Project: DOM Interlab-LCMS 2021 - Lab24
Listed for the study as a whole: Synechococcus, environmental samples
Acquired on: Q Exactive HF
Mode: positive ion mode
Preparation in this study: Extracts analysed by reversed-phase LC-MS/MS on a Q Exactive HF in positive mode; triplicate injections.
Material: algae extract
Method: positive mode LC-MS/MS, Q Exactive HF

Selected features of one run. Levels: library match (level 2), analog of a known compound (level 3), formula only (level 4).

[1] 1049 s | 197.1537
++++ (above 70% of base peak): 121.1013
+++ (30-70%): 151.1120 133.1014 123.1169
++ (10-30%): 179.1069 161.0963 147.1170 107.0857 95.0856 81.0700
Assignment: Ion formula C12H21O2+; adduct and structure open. (p = 1.00).
Peak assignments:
- m/z 81.0700 C6H9+
- m/z 95.0856 C7H11+
- m/z 107.0857 C8H11+ (C4H10O2 lost)
- m/z 123.1169 C9H15+ (C3H6O2 lost)
- m/z 133.1014 C10H13+ (C2H8O2 lost)
- m/z 147.1170 C11H15+ (CH6O2 lost)
- m/z 151.1120 C10H15O+ (C2H6O lost)

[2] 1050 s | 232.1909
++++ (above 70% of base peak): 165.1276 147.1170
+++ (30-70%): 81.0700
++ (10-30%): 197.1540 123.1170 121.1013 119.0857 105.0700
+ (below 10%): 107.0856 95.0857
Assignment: C12H26NO3+; most likely C12H22O3 as [M+NH4]+. No structure assigned. (p = 0.98).
Peak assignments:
- m/z 81.0700 C6H9+
- m/z 95.0857 C7H11+
- m/z 105.0700 C8H9+
- m/z 107.0856 C8H11+
- m/z 119.0857 C9H11+
- m/z 123.1170 C9H15+
- m/z 147.1170 C11H15+ (CH11NO3 lost)
- m/z 165.1276 C11H17O+ (CH9NO2 lost)
- m/z 197.1540 C12H21O2+ (H2O + NH3 lost)

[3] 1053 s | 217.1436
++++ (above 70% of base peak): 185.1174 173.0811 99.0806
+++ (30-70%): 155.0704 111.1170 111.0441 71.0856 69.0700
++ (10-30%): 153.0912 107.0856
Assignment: C11H21O4+; most likely C11H20O4 as [M+H]+. No structure assigned. (p = 0.93).
Peak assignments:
- m/z 69.0700 C5H9+
- m/z 71.0856 C5H11+
- m/z 99.0806 C6H11O+
- m/z 107.0856 C8H11+
- m/z 111.0441 C6H7O2+
- m/z 111.1170 C8H15+
- m/z 153.0912 C9H13O2+ (C2H8O2 lost)
- m/z 155.0704 C8H11O3+ (C3H10O lost)
- m/z 173.0811 C8H13O4+ (C3H8 lost)
- m/z 185.1174 C10H17O3+ (CH4O lost)

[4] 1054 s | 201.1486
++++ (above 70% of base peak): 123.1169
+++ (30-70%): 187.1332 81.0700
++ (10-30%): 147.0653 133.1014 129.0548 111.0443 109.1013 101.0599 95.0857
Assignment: Ion formula C11H21O3+; adduct and structure open. (p = 1.00).
Peak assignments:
- m/z 81.0700 C6H9+
- m/z 95.0857 C7H11+
- m/z 101.0599 C5H9O2+
- m/z 109.1013 C8H13+ (C3H8O3 lost)
- m/z 123.1169 C9H15+ (C2H6O3 lost)
- m/z 129.0548 C6H9O3+ (C5H12 lost)
- m/z 133.1014 C10H13+ (CH8O3 lost)
- m/z 187.1332 C10H19O3+ (CH2 lost)

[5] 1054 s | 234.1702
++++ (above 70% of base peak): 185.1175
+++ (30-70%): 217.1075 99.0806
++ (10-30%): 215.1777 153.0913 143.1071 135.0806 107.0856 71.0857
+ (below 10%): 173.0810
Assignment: C11H24NO4+; most likely C11H20O4 as [M+NH4]+. No structure assigned. (p = 0.96).
Peak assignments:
- m/z 71.0857 C5H11+
- m/z 99.0806 C6H11O+
- m/z 107.0856 C8H11+
- m/z 135.0806 C9H11O+ (C2H13NO3 lost)
- m/z 143.1071 C8H15O2+ (C3H9NO2 lost)
- m/z 153.0913 C9H13O2+ (C2H11NO2 lost)
- m/z 185.1175 C10H17O3+ (CH7NO lost)

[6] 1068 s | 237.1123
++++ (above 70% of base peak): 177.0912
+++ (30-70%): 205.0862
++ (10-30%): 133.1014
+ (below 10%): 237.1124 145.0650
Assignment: Ion formula C13H17O4+; adduct and structure open. (p = 0.99).
Peak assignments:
- m/z 133.1014 C10H13+
- m/z 145.0650 C10H9O+ (C3H8O3 lost)
- m/z 177.0912 C11H13O2+ (C2H4O2 lost)
- m/z 205.0862 C12H13O3+ (CH4O lost)
- m/z 237.1124 precursor

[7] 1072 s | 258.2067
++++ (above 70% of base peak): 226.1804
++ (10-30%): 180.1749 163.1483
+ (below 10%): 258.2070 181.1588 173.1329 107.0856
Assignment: Ion formula C14H28NO3+; adduct and structure open. (p = 1.00).
Peak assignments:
- m/z 107.0856 C8H11+
- m/z 163.1483 C12H19+ (C2H9NO3 lost)
- m/z 173.1329 C13H17+ (CH11NO3 lost)
- m/z 180.1749 C12H22N+ (C2H6O3 lost)
- m/z 181.1588 C12H21O+ (C2H7NO2 lost)
- m/z 226.1804 C13H24NO2+ (CH4O lost)
- m/z 258.2070 precursor

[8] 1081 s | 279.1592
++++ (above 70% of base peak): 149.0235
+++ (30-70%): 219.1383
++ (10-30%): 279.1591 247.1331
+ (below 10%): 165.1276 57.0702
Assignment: Ion formula C16H23O4+; adduct and structure open. Class: Benzene and substituted derivatives. (p = 1.00).
Peak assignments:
- m/z 57.0702 C4H9+
- m/z 149.0235 C8H5O3+
- m/z 165.1276 C11H17O+
- m/z 219.1383 C14H19O2+ (C2H4O2 lost)
- m/z 247.1331 C15H19O3+ (CH4O lost)
- m/z 279.1591 precursor

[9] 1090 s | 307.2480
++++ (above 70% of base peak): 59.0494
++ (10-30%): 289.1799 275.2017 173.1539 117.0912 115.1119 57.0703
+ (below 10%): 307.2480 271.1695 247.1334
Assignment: C16H35O5+; most likely C16H34O5 as [M+H]+. No structure assigned. Class: Organooxygen compounds. (p = 0.94).
Peak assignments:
- m/z 57.0703 C4H9+
- m/z 59.0494 C3H7O+
- m/z 115.1119 C7H15O+
- m/z 117.0912 C6H13O2+
- m/z 173.1539 C10H21O2+
- m/z 307.2480 precursor
Candidates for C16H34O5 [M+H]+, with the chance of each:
- 3-[3-[3-(3-butoxypropoxy)propoxy]propoxy]propan-1-ol, CCCCOCCCOCCCOCCCOCCCO, p=22%
- CCCCOCC(C)OCC(C)OCC(C)OCC(C)O, p=13%
- other, p=65%

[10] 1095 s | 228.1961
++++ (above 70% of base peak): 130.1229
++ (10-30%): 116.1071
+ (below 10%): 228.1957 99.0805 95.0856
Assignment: C13H26NO2+; most likely C13H25NO2 as [M+H]+. No structure assigned. (p = 0.97).
Peak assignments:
- m/z 95.0856 C7H11+
- m/z 99.0805 C6H11O+
- m/z 116.1071 C6H14NO+
- m/z 130.1229 C7H16NO+ (C6H10O lost)
- m/z 228.1957 precursor
Candidates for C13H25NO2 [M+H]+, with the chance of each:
- N-hexanoylheptanamide, CCCCCCC(=O)NC(=O)CCCCC, p=30%
- N-(6-oxoheptyl)hexanamide, CCCCCC(=O)NCCCCCC(C)=O, p=9%
- 3-methyl-N-(6-oxoheptyl)pentanamide, CCC(C)CC(=O)NCCCCCC(C)=O, p=3%
- other, p=58%

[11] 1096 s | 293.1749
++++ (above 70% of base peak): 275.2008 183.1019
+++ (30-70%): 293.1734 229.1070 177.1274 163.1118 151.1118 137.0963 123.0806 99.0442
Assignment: Ion formula C17H25O4+; adduct and structure open. (p = 0.98).
Peak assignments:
- m/z 99.0442 C5H7O2+
- m/z 123.0806 C8H11O+
- m/z 137.0963 C9H13O+
- m/z 151.1118 C10H15O+
- m/z 163.1118 C11H15O+
- m/z 177.1274 C12H17O+
- m/z 183.1019 C10H15O3+
- m/z 293.1734 precursor

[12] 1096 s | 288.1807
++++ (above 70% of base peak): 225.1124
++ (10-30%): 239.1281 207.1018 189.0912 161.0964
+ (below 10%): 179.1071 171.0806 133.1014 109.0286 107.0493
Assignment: Ion formula C14H26NO5+; adduct and structure open. (p = 1.00).
Peak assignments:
- m/z 107.0493 C7H7O+
- m/z 109.0286 C6H5O2+
- m/z 133.1014 C10H13+
- m/z 161.0964 C11H13O+
- m/z 171.0806 C12H11O+
- m/z 179.1071 C11H15O2+
- m/z 189.0912 C12H13O2+ (C2H13NO3 lost)
- m/z 207.1018 C12H15O3+ (C2H11NO2 lost)
- m/z 225.1124 C12H17O4+ (C2H9NO lost)
- m/z 239.1281 C13H19O4+ (CH7NO lost)

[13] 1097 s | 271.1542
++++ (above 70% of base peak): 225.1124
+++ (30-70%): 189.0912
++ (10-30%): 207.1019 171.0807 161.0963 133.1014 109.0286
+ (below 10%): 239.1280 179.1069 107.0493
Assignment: Ion formula C14H23O5+; adduct and structure open. (p = 0.99).
Peak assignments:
- m/z 107.0493 C7H7O+
- m/z 109.0286 C6H5O2+
- m/z 133.1014 C10H13+
- m/z 161.0963 C11H13O+
- m/z 171.0807 C12H11O+
- m/z 179.1069 C11H15O2+ (C3H8O3 lost)
- m/z 189.0912 C12H13O2+ (C2H10O3 lost)
- m/z 207.1019 C12H15O3+ (C2H8O2 lost)
- m/z 225.1124 C12H17O4+ (C2H6O lost)
- m/z 239.1280 C13H19O4+ (CH4O lost)

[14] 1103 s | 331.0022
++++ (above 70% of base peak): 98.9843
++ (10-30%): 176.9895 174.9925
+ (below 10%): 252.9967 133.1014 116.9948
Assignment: No annotation.

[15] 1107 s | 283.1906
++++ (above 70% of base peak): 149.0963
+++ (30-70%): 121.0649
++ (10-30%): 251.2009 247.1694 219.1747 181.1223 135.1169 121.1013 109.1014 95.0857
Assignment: Ion formula C16H27O4+; adduct and structure open. (p = 0.99).
Peak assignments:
- m/z 95.0857 C7H11+
- m/z 109.1014 C8H13+
- m/z 121.0649 C8H9O+
- m/z 135.1169 C10H15+
- m/z 149.0963 C10H13O+
- m/z 181.1223 C11H17O2+
- m/z 219.1747 C15H23O+ (CH2O2 + H2O lost)
- m/z 247.1694 C16H23O2+ (2 H2O lost)

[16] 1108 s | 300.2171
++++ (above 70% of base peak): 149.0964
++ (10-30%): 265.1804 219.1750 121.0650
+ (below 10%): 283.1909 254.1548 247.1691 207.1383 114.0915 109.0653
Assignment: Ion formula C16H30NO4+; adduct and structure open. (p = 1.00).
Peak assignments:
- m/z 109.0653 C7H9O+
- m/z 121.0650 C8H9O+
- m/z 149.0964 C10H13O+
- m/z 207.1383 C13H19O2+ (C3H11NO2 lost)
- m/z 219.1750 C15H23O+ (CH7NO3 lost)
- m/z 247.1691 C16H23O2+ (2 H2O + NH3 lost)
- m/z 265.1804 C16H25O3+ (H2O + NH3 lost)
- m/z 283.1909 C16H27O4+ (NH3 lost)

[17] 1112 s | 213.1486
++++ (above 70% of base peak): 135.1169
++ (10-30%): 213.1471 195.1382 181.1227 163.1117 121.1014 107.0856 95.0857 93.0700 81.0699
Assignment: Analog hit: Methyl jasmonate | CCC=CCC1C(=O)CCC1CC(=O)OC | [M+H]+ | delta -12.0000 | -C. 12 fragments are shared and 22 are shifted. That gives C12H20O3 ([M+H]+). The formula is firmer than the structure.
Peak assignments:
- m/z 81.0699 C6H9+
- m/z 93.0700 C7H9+
- m/z 95.0857 C7H11+
- m/z 107.0856 C8H11+
- m/z 135.1169 C10H15+ (C2H6O3 lost)
- m/z 163.1117 C11H15O+ (CH6O2 lost)
- m/z 181.1227 C11H17O2+ (CH4O lost)
- m/z 195.1382 C12H19O2+ (H2O lost)
- m/z 213.1471 precursor

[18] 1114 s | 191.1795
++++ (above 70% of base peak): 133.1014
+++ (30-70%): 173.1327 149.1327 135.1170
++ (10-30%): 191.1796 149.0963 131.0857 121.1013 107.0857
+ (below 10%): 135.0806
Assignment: Ion formula C14H23+; adduct and structure open. (p = 0.98).
Peak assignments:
- m/z 107.0857 C8H11+ (C6H12 lost)
- m/z 133.1014 C10H13+ (C4H10 lost)
- m/z 135.1170 C10H15+ (C4H8 lost)
- m/z 149.1327 C11H17+ (C3H6 lost)
- m/z 191.1796 precursor

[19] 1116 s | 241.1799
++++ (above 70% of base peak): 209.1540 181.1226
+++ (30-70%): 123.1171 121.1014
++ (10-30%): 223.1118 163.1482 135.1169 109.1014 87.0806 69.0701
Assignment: Ion formula C14H25O3+; adduct and structure open. (p = 1.00).
Peak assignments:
- m/z 69.0701 C5H9+
- m/z 87.0806 C5H11O+
- m/z 109.1014 C8H13+
- m/z 123.1171 C9H15+
- m/z 135.1169 C10H15+
- m/z 163.1482 C12H19+ (C2H6O3 lost)
- m/z 181.1226 C11H17O2+ (C3H8O lost)
- m/z 209.1540 C13H21O2+ (CH4O lost)

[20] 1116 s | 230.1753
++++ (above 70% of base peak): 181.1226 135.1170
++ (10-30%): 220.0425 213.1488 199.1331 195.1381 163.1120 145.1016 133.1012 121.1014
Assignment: C12H24NO3+; most likely C12H20O3 as [M+NH4]+. No structure assigned. (p = 0.99).
Peak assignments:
- m/z 133.1012 C10H13+ (C2H11NO3 lost)
- m/z 135.1170 C10H15+ (C2H9NO3 lost)
- m/z 145.1016 C11H13+ (CH11NO3 lost)
- m/z 163.1120 C11H15O+ (CH9NO2 lost)
- m/z 181.1226 C11H17O2+ (CH7NO lost)
- m/z 195.1381 C12H19O2+ (H2O + NH3 lost)
- m/z 199.1331 C11H19O3+ (CH5N lost)
- m/z 213.1488 C12H21O3+ (NH3 lost)

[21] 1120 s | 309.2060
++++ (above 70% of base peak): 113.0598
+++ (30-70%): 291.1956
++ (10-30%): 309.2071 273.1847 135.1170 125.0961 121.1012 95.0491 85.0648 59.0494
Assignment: Ion formula C18H29O4+; adduct and structure open. (p = 0.99).
Peak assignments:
- m/z 59.0494 C3H7O+
- m/z 85.0648 C5H9O+
- m/z 95.0491 C6H7O+
- m/z 113.0598 C6H9O2+
- m/z 125.0961 C8H13O+
- m/z 135.1170 C10H15+
- m/z 273.1847 C18H25O2+ (2 H2O lost)
- m/z 291.1956 C18H27O3+ (H2O lost)
- m/z 309.2071 precursor

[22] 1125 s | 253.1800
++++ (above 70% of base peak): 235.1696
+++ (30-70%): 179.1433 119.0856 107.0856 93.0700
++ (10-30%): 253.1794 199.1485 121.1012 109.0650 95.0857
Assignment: Ion formula C15H25O3+; adduct and structure open. (p = 1.00).
Peak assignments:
- m/z 93.0700 C7H9+
- m/z 95.0857 C7H11+
- m/z 107.0856 C8H11+
- m/z 109.0650 C7H9O+
- m/z 119.0856 C9H11+
- m/z 179.1433 C12H19O+ (C3H6O2 lost)
- m/z 199.1485 C15H19+ (3 H2O lost)
- m/z 235.1696 C15H23O2+ (H2O lost)
- m/z 253.1794 precursor

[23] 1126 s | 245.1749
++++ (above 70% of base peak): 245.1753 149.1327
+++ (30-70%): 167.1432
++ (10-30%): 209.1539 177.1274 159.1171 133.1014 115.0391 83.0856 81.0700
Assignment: C13H25O4+; most likely C13H24O4 as [M+H]+. No structure assigned. (p = 0.95).
Peak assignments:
- m/z 81.0700 C6H9+
- m/z 83.0856 C6H11+
- m/z 115.0391 C5H7O3+
- m/z 133.1014 C10H13+
- m/z 149.1327 C11H17+ (C2H8O4 lost)
- m/z 159.1171 C12H15+ (CH10O4 lost)
- m/z 167.1432 C11H19O+ (C2H6O3 lost)
- m/z 177.1274 C12H17O+ (CH8O3 lost)
- m/z 209.1539 C13H21O2+ (2 H2O lost)
- m/z 245.1753 precursor
Candidates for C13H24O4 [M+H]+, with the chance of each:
- 12-methoxy-12-oxododecanoic acid, COC(=O)CCCCCCCCCCC(=O)O, p=8%
- Brassylic acid, O=C(O)CCCCCCCCCCCC(=O)O, p=3%
- other, p=89%

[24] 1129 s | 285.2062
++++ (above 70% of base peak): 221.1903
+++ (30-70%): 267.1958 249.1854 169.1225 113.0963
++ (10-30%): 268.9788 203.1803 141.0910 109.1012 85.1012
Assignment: Ion formula C16H29O4+; adduct and structure open. (p = 1.00).
Peak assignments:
- m/z 85.1012 C6H13+
- m/z 109.1012 C8H13+
- m/z 113.0963 C7H13O+
- m/z 141.0910 C8H13O2+
- m/z 169.1225 C10H17O2+
- m/z 203.1803 C15H23+ (CH6O4 lost)
- m/z 221.1903 C15H25O+ (CH2O2 + H2O lost)
- m/z 249.1854 C16H25O2+ (2 H2O lost)
- m/z 267.1958 C16H27O3+ (H2O lost)

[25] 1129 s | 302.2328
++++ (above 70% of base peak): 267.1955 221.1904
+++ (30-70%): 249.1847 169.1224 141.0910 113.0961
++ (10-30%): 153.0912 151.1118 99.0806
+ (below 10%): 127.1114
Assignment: C16H32NO4+; most likely C16H28O4 as [M+NH4]+. No structure assigned. Class: Fatty Acyls. (p = 0.99).
Peak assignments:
- m/z 99.0806 C6H11O+
- m/z 113.0961 C7H13O+
- m/z 127.1114 C8H15O+
- m/z 141.0910 C8H13O2+
- m/z 151.1118 C10H15O+
- m/z 153.0912 C9H13O2+
- m/z 169.1224 C10H17O2+
- m/z 221.1904 C15H25O+ (CH7NO3 lost)
- m/z 249.1847 C16H25O2+ (2 H2O + NH3 lost)
- m/z 267.1955 C16H27O3+ (H2O + NH3 lost)
Candidates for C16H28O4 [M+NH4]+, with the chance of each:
- CCCCCC(=O)CCCC(=O)CCCCCC(=O)O (in silico), p=20%
- other, p=80%

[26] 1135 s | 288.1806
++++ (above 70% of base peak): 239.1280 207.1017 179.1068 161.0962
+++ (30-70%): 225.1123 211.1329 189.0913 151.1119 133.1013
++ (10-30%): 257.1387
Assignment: Ion formula C14H26NO5+; adduct and structure open. (p = 1.00).
Peak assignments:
- m/z 133.1013 C10H13+
- m/z 151.1119 C10H15O+
- m/z 161.0962 C11H13O+
- m/z 179.1068 C11H15O2+
- m/z 189.0913 C12H13O2+ (C2H13NO3 lost)
- m/z 207.1017 C12H15O3+ (C2H11NO2 lost)
- m/z 211.1329 C12H19O3+ (C2H7NO2 lost)
- m/z 225.1123 C12H17O4+ (C2H9NO lost)
- m/z 239.1280 C13H19O4+ (CH7NO lost)
- m/z 257.1387 C13H21O5+ (CH5N lost)

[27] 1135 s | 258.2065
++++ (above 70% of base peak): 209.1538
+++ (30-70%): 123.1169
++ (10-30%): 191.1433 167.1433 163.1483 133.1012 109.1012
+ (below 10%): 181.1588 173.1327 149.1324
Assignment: Ion formula C14H28NO3+; adduct and structure open. (p = 1.00).
Peak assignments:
- m/z 109.1012 C8H13+
- m/z 123.1169 C9H15+
- m/z 133.1012 C10H13+
- m/z 149.1324 C11H17+
- m/z 163.1483 C12H19+ (C2H9NO3 lost)
- m/z 167.1433 C11H19O+ (C3H9NO2 lost)
- m/z 173.1327 C13H17+ (CH11NO3 lost)
- m/z 181.1588 C12H21O+ (C2H7NO2 lost)
- m/z 191.1433 C13H19O+ (CH9NO2 lost)
- m/z 209.1538 C13H21O2+ (CH7NO lost)

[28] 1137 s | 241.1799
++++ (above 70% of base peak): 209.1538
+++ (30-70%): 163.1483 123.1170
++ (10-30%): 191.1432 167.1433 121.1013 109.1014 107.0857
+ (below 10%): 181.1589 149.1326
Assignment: C14H25O3+; most likely C14H24O3 as [M+H]+. No structure assigned. (p = 0.86).
Peak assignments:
- m/z 107.0857 C8H11+
- m/z 109.1014 C8H13+
- m/z 123.1170 C9H15+
- m/z 149.1326 C11H17+ (C3H8O3 lost)
- m/z 163.1483 C12H19+ (C2H6O3 lost)
- m/z 167.1433 C11H19O+ (C3H6O2 lost)
- m/z 181.1589 C12H21O+ (C2H4O2 lost)
- m/z 191.1432 C13H19O+ (CH6O2 lost)
- m/z 209.1538 C13H21O2+ (CH4O lost)

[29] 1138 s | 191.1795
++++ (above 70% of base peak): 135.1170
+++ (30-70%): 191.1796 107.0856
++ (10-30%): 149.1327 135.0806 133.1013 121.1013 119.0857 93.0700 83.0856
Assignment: Ion formula C14H23+; adduct and structure open. May be an in-source fragment. (p = 1.00).
Peak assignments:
- m/z 83.0856 C6H11+
- m/z 93.0700 C7H9+ (C7H14 lost)
- m/z 107.0856 C8H11+ (C6H12 lost)
- m/z 119.0857 C9H11+ (C5H12 lost)
- m/z 133.1013 C10H13+ (C4H10 lost)
- m/z 135.1170 C10H15+ (C4H8 lost)
- m/z 149.1327 C11H17+ (C3H6 lost)
- m/z 191.1796 precursor

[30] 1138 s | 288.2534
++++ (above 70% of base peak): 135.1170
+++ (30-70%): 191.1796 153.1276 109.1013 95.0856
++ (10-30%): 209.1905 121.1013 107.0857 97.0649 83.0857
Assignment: Ion formula C16H34NO3+; adduct and structure open. (p = 0.95).
Peak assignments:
- m/z 83.0857 C6H11+
- m/z 95.0856 C7H11+
- m/z 97.0649 C6H9O+
- m/z 107.0857 C8H11+
- m/z 109.1013 C8H13+
- m/z 135.1170 C10H15+
- m/z 153.1276 C10H17O+
- m/z 191.1796 C14H23+ (C2H11NO3 lost)
- m/z 209.1905 C14H25O+ (C2H9NO2 lost)

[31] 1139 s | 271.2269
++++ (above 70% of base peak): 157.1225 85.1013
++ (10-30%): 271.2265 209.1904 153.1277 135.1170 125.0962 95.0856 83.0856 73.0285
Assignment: Tentative composition C16H31O3+. (p = 0.63).
Peak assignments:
- m/z 73.0285 C3H5O2+
- m/z 83.0856 C6H11+
- m/z 85.1013 C6H13+
- m/z 95.0856 C7H11+
- m/z 125.0962 C8H13O+
- m/z 135.1170 C10H15+
- m/z 153.1277 C10H17O+
- m/z 157.1225 C9H17O2+
- m/z 209.1904 C14H25O+ (C2H6O2 lost)
- m/z 271.2265 precursor

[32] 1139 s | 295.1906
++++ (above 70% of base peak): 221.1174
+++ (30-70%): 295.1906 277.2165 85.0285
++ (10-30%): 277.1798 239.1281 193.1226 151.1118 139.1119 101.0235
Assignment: Ion formula C17H27O4+; adduct and structure open. (p = 0.99).
Peak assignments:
- m/z 85.0285 C4H5O2+
- m/z 101.0235 C4H5O3+
- m/z 139.1119 C9H15O+
- m/z 151.1118 C10H15O+
- m/z 193.1226 C12H17O2+
- m/z 221.1174 C13H17O3+ (C4H10O lost)
- m/z 239.1281 C13H19O4+ (C4H8 lost)
- m/z 277.1798 C17H25O3+ (H2O lost)
- m/z 295.1906 precursor

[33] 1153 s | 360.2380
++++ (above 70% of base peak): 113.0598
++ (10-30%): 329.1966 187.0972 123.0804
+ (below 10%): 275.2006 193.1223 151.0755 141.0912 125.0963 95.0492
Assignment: Ion formula C18H34NO6+; adduct and structure open. (p = 0.99).
Peak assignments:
- m/z 95.0492 C6H7O+
- m/z 113.0598 C6H9O2+
- m/z 123.0804 C8H11O+
- m/z 125.0963 C8H13O+
- m/z 141.0912 C8H13O2+
- m/z 151.0755 C9H11O2+
- m/z 187.0972 C9H15O4+
- m/z 193.1223 C12H17O2+
- m/z 329.1966 C17H29O6+ (CH5N lost)

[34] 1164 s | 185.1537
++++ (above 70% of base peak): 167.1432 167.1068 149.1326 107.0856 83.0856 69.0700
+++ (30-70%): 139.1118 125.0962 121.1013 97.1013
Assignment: Ion formula C11H21O2+; adduct and structure open. (p = 1.00).
Peak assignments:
- m/z 69.0700 C5H9+
- m/z 83.0856 C6H11+
- m/z 97.1013 C7H13+ (C4H8O2 lost)
- m/z 107.0856 C8H11+ (C3H10O2 lost)
- m/z 125.0962 C8H13O+ (C3H8O lost)
- m/z 139.1118 C9H15O+ (C2H6O lost)
- m/z 149.1326 C11H17+ (2 H2O lost)
- m/z 167.1432 C11H19O+ (H2O lost)

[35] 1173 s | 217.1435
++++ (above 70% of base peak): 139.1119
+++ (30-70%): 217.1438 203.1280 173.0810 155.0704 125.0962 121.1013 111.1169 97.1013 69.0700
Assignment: Level 3: C11H20O4 | [M+H]+ | 10-Methoxy-10-oxodecanoic acid or isomer | COC(=O)CCCCCCCCC(=O)O. Belongs to Hydroxy acids and derivatives.
Peak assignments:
- m/z 69.0700 C5H9+
- m/z 97.1013 C7H13+
- m/z 111.1169 C8H15+
- m/z 139.1119 C9H15O+ (C2H6O3 lost)
- m/z 203.1280 C10H19O4+ (CH2 lost)
- m/z 217.1438 precursor

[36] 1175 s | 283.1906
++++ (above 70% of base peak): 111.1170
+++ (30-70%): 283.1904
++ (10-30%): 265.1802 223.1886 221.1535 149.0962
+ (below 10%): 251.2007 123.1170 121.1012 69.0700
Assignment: C16H27O4+; most likely C16H26O4 as [M+H]+. No structure assigned. (p = 0.81).
Peak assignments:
- m/z 69.0700 C5H9+
- m/z 111.1170 C8H15+
- m/z 123.1170 C9H15+
- m/z 149.0962 C10H13O+
- m/z 221.1535 C14H21O2+ (C2H6O2 lost)
- m/z 265.1802 C16H25O3+ (H2O lost)
- m/z 283.1904 precursor

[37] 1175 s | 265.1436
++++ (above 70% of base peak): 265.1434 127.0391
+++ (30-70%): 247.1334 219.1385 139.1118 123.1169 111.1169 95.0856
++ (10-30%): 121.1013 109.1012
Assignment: Ion formula C15H21O4+; adduct and structure open. (p = 1.00).
Peak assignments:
- m/z 95.0856 C7H11+
- m/z 109.1012 C8H13+
- m/z 111.1169 C8H15+
- m/z 123.1169 C9H15+
- m/z 127.0391 C6H7O3+
- m/z 139.1118 C9H15O+
- m/z 219.1385 C14H19O2+ (CH2O2 lost)
- m/z 247.1334 C15H19O3+ (H2O lost)
- m/z 265.1434 precursor

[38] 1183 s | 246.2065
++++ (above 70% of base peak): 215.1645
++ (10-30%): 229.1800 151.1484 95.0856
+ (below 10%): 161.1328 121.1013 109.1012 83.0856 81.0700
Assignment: Ion formula C13H28NO3+; adduct and structure open. (p = 1.00).
Peak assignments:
- m/z 81.0700 C6H9+
- m/z 83.0856 C6H11+
- m/z 95.0856 C7H11+
- m/z 109.1012 C8H13+
- m/z 151.1484 C11H19+ (C2H9NO3 lost)
- m/z 161.1328 C12H17+ (CH11NO3 lost)
- m/z 215.1645 C12H23O3+ (CH5N lost)
- m/z 229.1800 C13H25O3+ (NH3 lost)
